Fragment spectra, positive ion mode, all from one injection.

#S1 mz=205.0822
60.0449 Th / 100 (C2H6NO+ (C5H7NO4 lost))
118.0865 Th / 82 (C5H12NO2+ (C2HNO3 lost))
90.0550 Th / 76 (C3H8NO2+ (C4H5NO3 lost))
72.0811 Th / 70 (C4H10N+ (C3H3NO5 lost))
84.0809 Th / 62 (C5H10N+ (C2H3NO5 lost))
159.0766 Th / 57 (C6H11N2O3+ (CH2O2 lost))
70.0291 Th / 55 (C3H4NO+ (C4H9NO4 lost))
80.9481 Th / 55
159.1129 Th / 50
158.1289 Th / 34
85.0285 Th / 31 (C4H5O2+ (C3H8N2O3 lost))
70.0654 Th / 31 (C4H8N+ (C3H5NO5 lost))
128.0710 Th / 29 (C6H10NO2+ (CH3NO3 lost))
74.0240 Th / 27 (C2H4NO2+ (C5H9NO3 lost))
120.0811 Th / 23
144.1019 Th / 23
178.0537 Th / 22
162.0140 Th / 22
ID: Likely formula C7H12N2O5 ([M+H]+, ion C7H13N2O5+). Estimated probability 0.99. Retention 0.3 min.

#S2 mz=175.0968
97.0649 Th / 100 (C6H9O+ (C2H6O3 lost))
99.0441 Th / 54 (C5H7O2+ (C3H8O2 lost))
111.0806 Th / 37 (C7H11O+ (CH2O2 + H2O lost))
71.0495 Th / 28 (C4H7O+ (C4H8O3 lost))
95.0856 Th / 12 (C7H11+ (CH4O4 lost))
139.0757 Th / 9 (C8H11O2+ (2 H2O lost))
125.0028 Th / 9
128.9510 Th / 9
93.0699 Th / 8 (C7H9+ (CH6O4 lost))
98.0683 Th / 7
70.0655 Th / 6
103.0390 Th / 6 (C4H7O3+ (C4H8O lost))
106.9921 Th / 6
87.0442 Th / 5 (C4H7O2+ (C4H8O2 lost))
60.0560 Th / 5
83.0856 Th / 5 (C6H11+ (C2H4O4 lost))
151.9373 Th / 5
116.0708 Th / 4
ID: Ion formula C8H15O4+; adduct and structure open. Estimated probability 0.99. Retention 0.6 min.

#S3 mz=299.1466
299.1467 Th / 100 (precursor)
211.1082 Th / 36
155.0679 Th / 19
86.0964 Th / 17 (C5H12N+)
89.0597 Th / 16 (C4H9O2+)
211.1310 Th / 10 (C8H15N6O+ (C3H4O3 lost))
133.0863 Th / 10 (C6H13O3+ (C5H6N6O lost))
169.0973 Th / 10 (C8H13N2O2+ (C3H6N4O2 lost))
141.1025 Th / 10 (C7H13N2O+ (C4H6N4O3 lost))
197.0790 Th / 8 (C6H9N6O2+ (C5H10O2 lost))
84.0809 Th / 7 (C5H10N+)
115.0757 Th / 6 (C6H11O2+ (C5H8N6O2 lost))
281.1372 Th / 6 (C11H17N6O3+ (H2O lost))
123.0418 Th / 5
212.1113 Th / 5
87.0441 Th / 4 (C4H7O2+)
146.0603 Th / 4
283.1747 Th / 4
ID: Best formula C11H18N6O4 as [M+H]+; not identified further. Retention 2.1 min.

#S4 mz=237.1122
237.1122 Th / 100 (precursor)
177.0913 Th / 33 (C11H13O2+ (C2H4O2 lost))
179.0703 Th / 25 (C10H11O3+ (C3H6O lost))
123.0807 Th / 18
135.0808 Th / 17 (C9H11O+ (C4H6O3 lost))
137.0601 Th / 16 (C8H9O2+ (C5H8O2 lost))
179.1069 Th / 15 (C11H15O2+ (C2H2O2 lost))
125.0599 Th / 15 (C7H9O2+ (C6H8O2 lost))
109.0650 Th / 13 (C7H9O+ (C6H8O3 lost))
191.1074 Th / 10 (C12H15O2+ (CH2O2 lost))
97.0650 Th / 10 (C6H9O+ (C7H8O3 lost))
137.0965 Th / 10
139.0758 Th / 10 (C8H11O2+ (C5H6O2 lost))
89.0598 Th / 9 (C4H9O2+ (C9H8O2 lost))
195.1022 Th / 9 (C11H15O3+ (C2H2O lost))
181.0853 Th / 9 (C10H13O3+ (C3H4O lost))
149.0964 Th / 9 (C10H13O+ (C3H4O3 lost))
113.0598 Th / 7 (C6H9O2+ (C7H8O2 lost))
ID: Precursor ion composition C13H17O4+; no structure assigned. Retention 2.4 min.

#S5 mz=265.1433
115.0756 Th / 100 (C6H11O2+ (C9H10O2 lost))
101.0598 Th / 81 (C5H9O2+ (C10H12O2 lost))
123.0807 Th / 77
59.0496 Th / 67 (C3H7O+)
97.0649 Th / 53 (C6H9O+ (C9H12O3 lost))
57.0340 Th / 45 (C3H5O+)
99.0441 Th / 38 (C5H7O2+ (C10H14O2 lost))
71.0494 Th / 34 (C4H7O+ (C11H14O3 lost))
113.0600 Th / 31 (C6H9O2+ (C9H12O2 lost))
121.1015 Th / 30
131.0707 Th / 29 (C6H11O3+ (C9H10O lost))
95.0855 Th / 28 (C7H11+ (C8H10O4 lost))
219.1132 Th / 24
175.0756 Th / 24 (C11H11O2+ (C4H10O2 lost))
265.1434 Th / 23 (precursor)
119.0858 Th / 23 (C9H11+ (C6H10O4 lost))
135.0807 Th / 21 (C9H11O+ (C6H10O3 lost))
109.0649 Th / 20 (C7H9O+ (C8H12O3 lost))
ID: Formula only (level 4): ion C15H21O4+; adduct uncertain. Retention 2.4 min.

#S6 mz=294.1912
123.0807 Th / 100
101.0598 Th / 82 (C5H9O2+ (C8H19NO4 lost))
113.0599 Th / 38 (C6H9O2+ (C7H19NO4 lost))
99.0441 Th / 38 (C5H7O2+ (C8H21NO4 lost))
121.1014 Th / 37
97.0649 Th / 33 (C6H9O+ (C7H19NO5 lost))
59.0496 Th / 29 (C3H7O+)
207.0994 Th / 21
71.0495 Th / 18 (C4H7O+)
131.0705 Th / 17 (C6H11O3+ (C7H17NO3 lost))
111.0806 Th / 12 (C7H11O+ (C6H17NO5 lost))
294.1909 Th / 11 (precursor)
57.0340 Th / 10 (C3H5O+)
124.0842 Th / 9
181.1226 Th / 9 (C11H17O2+ (C2H11NO4 lost))
125.0600 Th / 8 (C7H9O2+ (C6H19NO4 lost))
109.0650 Th / 8 (C7H9O+ (C6H19NO5 lost))
249.1097 Th / 8
ID: Ion formula probably C13H28NO6+. Estimated probability 0.80. Retention 2.5 min.

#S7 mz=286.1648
111.0442 Th / 100 (C6H7O2+ (C8H17NO3 lost))
167.1069 Th / 73 (C10H15O2+ (C4H9NO3 lost))
123.0807 Th / 44
251.1279 Th / 35 (C14H19O4+ (H2O + NH3 lost))
113.0599 Th / 34 (C6H9O2+ (C8H15NO3 lost))
233.1173 Th / 31 (C14H17O3+ (2 H2O + NH3 lost))
125.0600 Th / 25 (C7H9O2+ (C7H15NO3 lost))
121.1014 Th / 22
139.1121 Th / 20 (C9H15O+ (C5H9NO4 lost))
103.0391 Th / 19 (C4H7O3+ (C10H17NO2 lost))
123.1171 Th / 17 (C9H15+ (C5H9NO5 lost))
269.1384 Th / 17 (C14H21O5+ (NH3 lost))
97.0649 Th / 16 (C6H9O+ (C8H15NO4 lost))
165.0913 Th / 16 (C10H13O2+ (C4H11NO3 lost))
209.1175 Th / 14 (C12H17O3+ (C2H7NO2 lost))
163.1116 Th / 13 (C11H15O+ (C3H9NO4 lost))
191.1071 Th / 13 (C12H15O2+ (C2H9NO3 lost))
109.0650 Th / 12 (C7H9O+ (C7H15NO4 lost))
ID: Ion formula C14H24NO5+; adduct and structure open. Estimated probability 1.00. Retention 2.6 min.

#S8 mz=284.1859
123.0807 Th / 100
121.0650 Th / 99 (C8H9O+ (C7H17NO3 lost))
249.1486 Th / 95 (C15H21O3+ (H2O + NH3 lost))
97.0649 Th / 74 (C6H9O+ (C9H17NO3 lost))
113.0599 Th / 62 (C6H9O2+ (C9H17NO2 lost))
209.1176 Th / 61 (C12H17O3+ (C3H9NO lost))
109.0650 Th / 36 (C7H9O+ (C8H17NO3 lost))
101.0599 Th / 27 (C5H9O2+ (C10H17NO2 lost))
125.0600 Th / 26 (C7H9O2+ (C8H17NO2 lost))
99.0441 Th / 25 (C5H7O2+ (C10H19NO2 lost))
115.0756 Th / 24 (C6H11O2+ (C9H15NO2 lost))
121.1014 Th / 23
111.0442 Th / 21 (C6H7O2+ (C9H19NO2 lost))
167.1068 Th / 20 (C10H15O2+ (C5H11NO2 lost))
165.0912 Th / 20 (C10H13O2+ (C5H13NO2 lost))
153.0549 Th / 20 (C8H9O3+ (C7H17NO lost))
111.0807 Th / 19 (C7H11O+ (C8H15NO3 lost))
267.1594 Th / 19 (C15H23O4+ (NH3 lost))
ID: Ion formula C15H26NO4+; adduct and structure open. Estimated probability 1.00. Retention 3.2 min.

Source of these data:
Organism or sample type: Mus musculus
Mass spectrometer: Q Exactive
Material: feces
Treatment: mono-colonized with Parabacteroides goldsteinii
Data set: Mono-Colonized GF Reporter Mice
Keywords: Germ-free, Mouse
